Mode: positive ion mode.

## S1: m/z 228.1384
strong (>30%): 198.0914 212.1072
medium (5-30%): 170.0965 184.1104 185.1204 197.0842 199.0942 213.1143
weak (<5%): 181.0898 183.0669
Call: Ion formula C15H18NO+; adduct and structure open. It comes off at 6.1 min.
Fragment ions: 170.0965: C12H12N+ | 198.0914: C13H12NO+ | 212.1072: C14H14NO+ | 213.1143: C14H15NO+•

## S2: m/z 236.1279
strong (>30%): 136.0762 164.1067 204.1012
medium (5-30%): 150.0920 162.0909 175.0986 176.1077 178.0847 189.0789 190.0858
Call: Likely formula C13H17NO3 ([M+H]+, ion C13H18NO3+). It comes off at 4.0 min.
Fragment ions: 136.0762: C8H10NO+ | 150.0920: C9H12NO+ | 162.0909: C10H12NO+ | 164.1067: C10H14NO+ | 175.0986: C11H13NO+• | 176.1077: C11H14NO+ | 189.0789: C11H11NO2+• | 190.0858: C11H12NO2+ | 204.1012: C12H14NO2+

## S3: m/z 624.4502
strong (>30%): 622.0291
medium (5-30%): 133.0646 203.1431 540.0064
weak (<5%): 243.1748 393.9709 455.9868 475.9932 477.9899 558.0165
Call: No annotation. It comes off at 10.3 min.

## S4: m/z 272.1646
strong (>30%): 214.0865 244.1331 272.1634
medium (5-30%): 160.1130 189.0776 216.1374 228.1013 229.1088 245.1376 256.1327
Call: Ion formula C17H22NO2+; adduct and structure open. It comes off at 6.4 min.
Fragment ions: 214.0865: C13H12NO2+ | 216.1374: C14H18NO+ | 228.1013: C14H14NO2+ | 244.1331: C15H18NO2+ | 256.1327: C16H18NO2+ | 272.1634: precursor

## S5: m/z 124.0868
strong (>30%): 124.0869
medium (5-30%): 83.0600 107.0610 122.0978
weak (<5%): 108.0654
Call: Ion formula C6H10N3+; adduct and structure open. It comes off at 13.2 min.
Fragment ions: 83.0600: C4H7N2+ | 107.0610: C6H7N2+ | 124.0869: precursor

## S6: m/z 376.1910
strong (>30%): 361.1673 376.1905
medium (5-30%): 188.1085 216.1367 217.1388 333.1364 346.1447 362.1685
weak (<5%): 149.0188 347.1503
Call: Ion formula C24H26NO3+; adduct and structure open. It comes off at 5.4 min.
Fragment ions: 216.1367: C14H18NO+ | 346.1447: C22H20NO3+ | 361.1673: C23H23NO3+• | 376.1905: precursor

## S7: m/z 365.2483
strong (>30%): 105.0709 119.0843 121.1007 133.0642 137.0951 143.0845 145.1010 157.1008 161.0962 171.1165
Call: Likely formula C25H32O2 ([M+H]+, ion C25H33O2+). Likely class: Prenol lipids. It comes off at 8.2 min.
Fragment ions: 121.1007: C9H13+ | 133.0642: C9H9O+ | 137.0951: C9H13O+ | 143.0845: C11H11+ | 145.1010: C11H13+ | 157.1008: C12H13+ | 161.0962: C11H13O+ | 171.1165: C13H15+
Possible structures for C25H32O2 [M+H]+ (probability): 9% CC(C=O)=CC=CC=C(C)C=CC=C(C)C=CC1=C(C)C(=O)CCC1(C)C (in silico) | 4% CC(C=CC1=C(O)CCCC1(C)C)=CC=CC(C)=Cc1ccc(O)c(C)c1 | 87% none of these

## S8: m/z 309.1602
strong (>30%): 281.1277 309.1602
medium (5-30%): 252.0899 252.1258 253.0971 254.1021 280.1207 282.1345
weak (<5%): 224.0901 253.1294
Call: Likely formula C19H20N2O2 ([M+H]+, ion C19H21N2O2+). It comes off at 4.9 min.
Fragment ions: 252.0899: C15H12N2O2+• | 252.1258: C16H16N2O+• | 253.0971: C15H13N2O2+ | 280.1207: C17H16N2O2+• | 281.1277: C17H17N2O2+ | 282.1345: C17H18N2O2+• | 309.1602: precursor

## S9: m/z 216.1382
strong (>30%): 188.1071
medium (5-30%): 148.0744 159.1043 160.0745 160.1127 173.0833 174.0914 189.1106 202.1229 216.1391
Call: Ion formula C14H18NO+; adduct and structure open. Likely class: Quinolines and derivatives. It comes off at 4.1 min.
Fragment ions: 159.1043: C11H13N+• | 160.0745: C10H10NO+ | 160.1127: C11H14N+ | 173.0833: C11H11NO+• | 174.0914: C11H12NO+ | 188.1071: C12H14NO+ | 202.1229: C13H16NO+ | 216.1391: precursor
Possible structures for C14H17NO [M+H]+ (probability): 36% 6-ethoxy-2,3,4-trimethylquinoline, CCOc1ccc2nc(C)c(C)c(C)c2c1 | 19% 6-ethoxy-2,4,8-trimethylquinoline, CCOc1cc(C)c2nc(C)cc(C)c2c1 | 45% none of these

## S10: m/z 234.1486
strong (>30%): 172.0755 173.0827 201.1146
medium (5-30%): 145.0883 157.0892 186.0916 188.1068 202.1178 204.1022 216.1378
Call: Ion formula C14H20NO2+; adduct and structure open. Likely class: Indoles and derivatives. It comes off at 4.0 min.
Fragment ions: 145.0883: C10H11N+• | 157.0892: C11H11N+• | 172.0755: C11H10NO+ | 173.0827: C11H11NO+• | 186.0916: C12H12NO+ | 188.1068: C12H14NO+ | 201.1146: C13H15NO+• | 204.1022: C12H14NO2+ | 216.1378: C14H18NO+

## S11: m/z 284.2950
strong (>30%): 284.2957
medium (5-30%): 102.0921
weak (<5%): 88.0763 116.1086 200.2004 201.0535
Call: Likely formula C18H37NO ([M+H]+, ion C18H38NO+). It comes off at 9.1 min.
Fragment ions: 88.0763: C4H10NO+ | 102.0921: C5H12NO+ | 200.2004: C12H26NO+ | 284.2957: precursor
Possible structures for C18H37NO [M+H]+ (probability): 47% Dodecanamide, N-hexyl-, CCCCCCCCCCCC(=O)NCCCCCC | 4% N-ethylpalmitamide, CCCCCCCCCCCCCCCC(=O)NCC | 49% none of these

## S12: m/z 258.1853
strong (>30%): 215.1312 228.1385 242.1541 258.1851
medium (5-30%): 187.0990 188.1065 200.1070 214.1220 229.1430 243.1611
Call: Ion formula C17H24NO+; adduct and structure open. It comes off at 9.6 min.
Fragment ions: 187.0990: C12H13NO+• | 188.1065: C12H14NO+ | 200.1070: C13H14NO+ | 214.1220: C14H16NO+ | 215.1312: C14H17NO+• | 228.1385: C15H18NO+ | 242.1541: C16H20NO+ | 243.1611: C16H21NO+• | 258.1851: precursor

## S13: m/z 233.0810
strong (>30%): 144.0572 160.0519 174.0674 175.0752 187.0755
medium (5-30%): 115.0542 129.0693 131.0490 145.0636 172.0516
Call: Likely formula C13H12O4 ([M+H]+, ion C13H13O4+). It comes off at 3.9 min.
Fragment ions: 115.0542: C9H7+ | 129.0693: C10H9+ | 131.0490: C9H7O+ | 144.0572: C10H8O+• | 145.0636: C10H9O+ | 160.0519: C10H8O2+• | 172.0516: C11H8O2+• | 174.0674: C11H10O2+• | 175.0752: C11H11O2+ | 187.0755: C12H11O2+

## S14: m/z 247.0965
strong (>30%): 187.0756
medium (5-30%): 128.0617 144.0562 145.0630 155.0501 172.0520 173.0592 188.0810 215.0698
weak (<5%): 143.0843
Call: Ion formula C14H15O4+; adduct and structure open. It comes off at 4.5 min.
Fragment ions: 144.0562: C10H8O+• | 172.0520: C11H8O2+• | 173.0592: C11H9O2+ | 187.0756: C12H11O2+ | 215.0698: C13H11O3+

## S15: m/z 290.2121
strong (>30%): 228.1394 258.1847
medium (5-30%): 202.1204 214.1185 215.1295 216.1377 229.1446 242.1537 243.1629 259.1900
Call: Likely formula C18H27NO2 ([M+H]+, ion C18H28NO2+). It comes off at 7.6 min.
Fragment ions: 215.1295: C14H17NO+• | 216.1377: C14H18NO+ | 242.1537: C16H20NO+ | 243.1629: C16H21NO+• | 258.1847: C17H24NO+

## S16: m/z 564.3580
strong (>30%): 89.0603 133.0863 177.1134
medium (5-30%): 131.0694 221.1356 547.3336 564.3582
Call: [M+NH4]+ of C24H50O13: dodecaethylene glycol, OCCOCCOCCOCCOCCOCCOCCOCCOCCOCCOCCOCCO. Likely class: Organooxygen compounds. It comes off at 3.8 min.
Fragment ions: 89.0603: C4H9O2+ from *CCOCCO | 131.0694: C6H11O3+ | 133.0863: C6H13O3+ from *CCOCCOCCO | 547.3336: C24H51O13+ | 564.3582: precursor
Possible structures for C24H50O13 [M+NH4]+ (probability): 95% dodecaethylene glycol, OCCOCCOCCOCCOCCOCCOCCOCCOCCOCCOCCOCCO | 5% none of these

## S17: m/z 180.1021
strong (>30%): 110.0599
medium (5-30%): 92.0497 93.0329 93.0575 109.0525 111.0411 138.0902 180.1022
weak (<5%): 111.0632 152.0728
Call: Likely formula C10H13NO2 ([M+H]+, ion C10H14NO2+). It comes off at 4.0 min.
Fragment ions: 92.0497: C6H6N+ | 93.0329: C6H5O+ | 110.0599: C6H8NO+ | 138.0902: C8H12NO+ | 180.1022: precursor
Possible structures for C10H13NO2 [M+H]+ (probability): 34% phenacetin, CCOc1ccc(NC(C)=O)cc1 | 66% none of these

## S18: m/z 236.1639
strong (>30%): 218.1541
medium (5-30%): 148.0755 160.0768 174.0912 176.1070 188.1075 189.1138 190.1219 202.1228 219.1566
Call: Likely formula C14H21NO2 ([M+H]+, ion C14H22NO2+). It comes off at 3.3 min.
Fragment ions: 148.0755: C9H10NO+ | 174.0912: C11H12NO+ | 176.1070: C11H14NO+ | 188.1075: C12H14NO+ | 189.1138: C12H15NO+• | 190.1219: C12H16NO+ | 202.1228: C13H16NO+ | 218.1541: C14H20NO+

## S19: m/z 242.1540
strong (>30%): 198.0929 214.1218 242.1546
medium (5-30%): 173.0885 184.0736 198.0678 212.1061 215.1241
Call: Ion formula C16H20NO+; adduct and structure open. It comes off at 4.8 min.
Fragment ions: 212.1061: C14H14NO+ | 214.1218: C14H16NO+ | 242.1546: precursor

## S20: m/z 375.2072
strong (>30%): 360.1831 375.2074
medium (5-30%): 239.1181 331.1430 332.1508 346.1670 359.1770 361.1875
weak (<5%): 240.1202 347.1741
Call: Likely formula C24H26N2O2 ([M+H]+, ion C24H27N2O2+). It comes off at 5.5 min.
Fragment ions: 239.1181: C15H15N2O+ | 331.1430: C21H19N2O2+ | 359.1770: C23H23N2O2+ | 360.1831: C23H24N2O2+• | 375.2074: precursor

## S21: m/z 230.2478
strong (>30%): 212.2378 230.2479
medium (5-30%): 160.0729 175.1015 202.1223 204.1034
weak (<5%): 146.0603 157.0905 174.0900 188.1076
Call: Ion formula C14H32NO+; adduct and structure open. It comes off at 6.1 min.
Fragment ions: 212.2378: C14H30N+ | 230.2479: precursor
Possible structures for C14H31NO [M+H]+ (probability): 8% 12-(dimethylamino)dodecan-6-ol, CCCCCC(O)CCCCCCN(C)C | 6% 12-(dimethylamino)dodecan-2-ol, CC(O)CCCCCCCCCCN(C)C | 86% none of these

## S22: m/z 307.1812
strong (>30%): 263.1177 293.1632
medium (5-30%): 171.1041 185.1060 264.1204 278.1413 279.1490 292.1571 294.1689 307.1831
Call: Level 4: C20H23N2O+. It comes off at 5.2 min.
Fragment ions: 185.1060: C12H13N2+ | 263.1177: C17H15N2O+ | 278.1413: C18H18N2O+• | 279.1490: C18H19N2O+ | 292.1571: C19H20N2O+• | 293.1632: C19H21N2O+ | 307.1831: precursor

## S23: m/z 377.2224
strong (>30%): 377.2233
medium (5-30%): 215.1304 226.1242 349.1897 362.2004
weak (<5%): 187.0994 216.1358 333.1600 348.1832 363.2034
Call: Ion formula C24H29N2O2+; adduct and structure open. It comes off at 6.0 min.
Fragment ions: 187.0994: C12H13NO+• | 215.1304: C14H17NO+• | 333.1600: C21H21N2O2+ | 348.1832: C22H24N2O2+• | 349.1897: C22H25N2O2+ | 362.2004: C23H26N2O2+• | 377.2233: precursor

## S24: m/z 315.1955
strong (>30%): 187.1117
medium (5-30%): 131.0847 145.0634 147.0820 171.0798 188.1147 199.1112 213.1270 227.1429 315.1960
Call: C20H26O3, seen as [M+H]+. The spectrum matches 1,4a-dimethyl-9-oxo-7-propan-2-yl-3,4,10,10a-tetrahydro-2H-phenanthrene-1-carboxylic acid, C12CC(=O)c3cc(C(C)C)ccc3C1(C)CCCC2(C)C(=O)O (MSI level 2). It comes off at 6.8 min.
Fragment ions: 131.0847: C10H11+ | 171.0798: C12H11O+ | 187.1117: C13H15O+ | 199.1112: C14H15O+ | 213.1270: C15H17O+ | 227.1429: C16H19O+ | 315.1960: precursor

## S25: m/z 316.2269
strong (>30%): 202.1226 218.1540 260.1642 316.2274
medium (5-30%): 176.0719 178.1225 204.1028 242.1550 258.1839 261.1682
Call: Likely formula C20H29NO2 ([M+H]+, ion C20H30NO2+). It comes off at 4.9 min.
Fragment ions: 178.1225: C11H16NO+ | 202.1226: C13H16NO+ | 204.1028: C12H14NO2+ | 218.1540: C14H20NO+ | 242.1550: C16H20NO+ | 258.1839: C17H24NO+ | 260.1642: C16H22NO2+ | 316.2274: precursor

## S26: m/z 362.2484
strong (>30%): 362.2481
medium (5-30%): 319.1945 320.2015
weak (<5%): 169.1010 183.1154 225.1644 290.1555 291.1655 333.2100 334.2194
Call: Tentative composition C25H32NO+. It comes off at 6.1 min.
Fragment ions: 169.1010: C13H13+ | 225.1644: C17H21+ | 319.1945: C22H25NO+• | 320.2015: C22H26NO+ | 333.2100: C23H27NO+• | 362.2481: precursor

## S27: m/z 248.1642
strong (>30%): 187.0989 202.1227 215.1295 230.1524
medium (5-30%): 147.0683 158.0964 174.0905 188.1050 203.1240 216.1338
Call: Likely formula C15H21NO2 ([M+H]+, ion C15H22NO2+). It comes off at 5.2 min.
Fragment ions: 147.0683: C9H9NO+• | 158.0964: C11H12N+ | 174.0905: C11H12NO+ | 187.0989: C12H13NO+• | 202.1227: C13H16NO+ | 215.1295: C14H17NO+• | 230.1524: C15H20NO+

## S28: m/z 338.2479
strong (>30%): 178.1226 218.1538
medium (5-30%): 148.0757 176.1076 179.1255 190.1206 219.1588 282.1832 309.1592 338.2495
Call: Likely formula C23H31NO ([M+H]+, ion C23H32NO+). It comes off at 6.2 min.
Fragment ions: 148.0757: C9H10NO+ | 176.1076: C11H14NO+ | 178.1226: C11H16NO+ | 218.1538: C14H20NO+ | 338.2495: precursor

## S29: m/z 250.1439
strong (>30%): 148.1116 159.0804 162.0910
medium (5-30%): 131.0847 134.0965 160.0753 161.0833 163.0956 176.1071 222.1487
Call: Ion formula C14H20NO3+; adduct and structure open. It comes off at 4.7 min.
Fragment ions: 131.0847: C10H11+ | 134.0965: C9H12N+ | 148.1116: C10H14N+ | 159.0804: C11H11O+ | 160.0753: C10H10NO+ | 161.0833: C10H11NO+• | 162.0910: C10H12NO+ | 176.1071: C11H14NO+ | 222.1487: C13H20NO2+

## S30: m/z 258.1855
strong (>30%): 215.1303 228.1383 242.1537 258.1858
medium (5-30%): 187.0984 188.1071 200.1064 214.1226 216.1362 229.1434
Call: Ion formula C17H24NO+; adduct and structure open. It comes off at 7.5 min.
Fragment ions: 187.0984: C12H13NO+• | 188.1071: C12H14NO+ | 200.1064: C13H14NO+ | 214.1226: C14H16NO+ | 215.1303: C14H17NO+• | 228.1383: C15H18NO+ | 242.1537: C16H20NO+ | 258.1858: precursor

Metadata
Source given for the study: food metagenome
MS platform: maXis
Study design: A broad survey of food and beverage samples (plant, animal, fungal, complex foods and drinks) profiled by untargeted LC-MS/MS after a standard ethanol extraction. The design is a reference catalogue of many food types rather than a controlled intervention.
This injection: food category: reference material_animalfeedorsupplement; extract: ethanol-water (9:1); method: C18 reverse phase UHPLC, ESI positive, Bruker maXis impact HD; setting: liquid
Project: GFOP - Food - Beverage - Data set 1
